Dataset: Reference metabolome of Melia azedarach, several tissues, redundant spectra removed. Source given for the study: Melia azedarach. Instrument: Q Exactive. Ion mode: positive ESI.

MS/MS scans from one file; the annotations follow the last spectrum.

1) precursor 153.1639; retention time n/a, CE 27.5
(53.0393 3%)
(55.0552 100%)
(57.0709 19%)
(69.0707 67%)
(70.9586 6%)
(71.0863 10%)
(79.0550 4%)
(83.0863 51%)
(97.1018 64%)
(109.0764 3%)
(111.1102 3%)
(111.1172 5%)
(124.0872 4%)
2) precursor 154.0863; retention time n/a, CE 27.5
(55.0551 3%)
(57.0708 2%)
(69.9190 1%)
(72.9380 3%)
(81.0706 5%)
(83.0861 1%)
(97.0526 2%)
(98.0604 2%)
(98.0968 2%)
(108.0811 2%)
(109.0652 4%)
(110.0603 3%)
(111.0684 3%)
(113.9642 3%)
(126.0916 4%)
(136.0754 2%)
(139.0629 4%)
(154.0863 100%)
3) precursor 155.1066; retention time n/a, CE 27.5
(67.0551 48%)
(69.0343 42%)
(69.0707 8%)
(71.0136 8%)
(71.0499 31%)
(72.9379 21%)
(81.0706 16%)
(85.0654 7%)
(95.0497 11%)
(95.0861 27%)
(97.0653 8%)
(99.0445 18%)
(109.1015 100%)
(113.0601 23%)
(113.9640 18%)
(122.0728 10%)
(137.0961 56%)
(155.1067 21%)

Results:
1 (153.1639): The ion is C11H21+.
Peaks:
  55.0552 C4H7+ (C7H14 lost)
  57.0709 C4H9+ (C7H12 lost)
  69.0707 C5H9+ (C6H12 lost)
  71.0863 C5H11+ (C6H10 lost)
  83.0863 C6H11+ (C5H10 lost)
  97.1018 C7H13+ (C4H8 lost)
  111.1172 C8H15+ (C3H6 lost)
2 (154.0863): The ion is C8H12NO2+.
Peaks:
  55.0551 C4H7+ (C4H5NO2 lost)
  57.0708 C4H9+ (C4H3NO2 lost)
  81.0706 C6H9+ (C2H3NO2 lost)
  83.0861 C6H11+ (C2HNO2 lost)
  98.0604 C5H8NO+ (C3H4O lost)
  98.0968 C6H12N+ (C2O2 lost)
  108.0811 C7H10N+ (CH2O2 lost)
  109.0652 C7H9O+ (CH3NO lost)
  110.0603 C6H8NO+ (C2H4O lost)
  126.0916 C7H12NO+ (CO lost)
  136.0754 C8H10NO+ (H2O lost)
  139.0629 C7H9NO2+•
  154.0863 precursor
3 (155.1066): C9H15O2+; most likely C9H14O2 as [M+H]+. No structure assigned.
Peaks:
  67.0551 C5H7+ (C4H8O2 lost)
  69.0343 C4H5O+ (C5H10O lost)
  69.0707 C5H9+ (C4H6O2 lost)
  71.0136 C3H3O2+ (C6H12 lost)
  71.0499 C4H7O+ (C5H8O lost)
  81.0706 C6H9+ (C3H6O2 lost)
  85.0654 C5H9O+ (C4H6O lost)
  95.0497 C6H7O+ (C3H8O lost)
  95.0861 C7H11+ (C2H4O2 lost)
  97.0653 C6H9O+ (C3H6O lost)
  99.0445 C5H7O2+ (C4H8 lost)
  109.1015 C8H13+ (CH2O2 lost)
  113.0601 C6H9O2+ (C3H6 lost)
  137.0961 C9H13O+ (H2O lost)
  155.1067 precursor
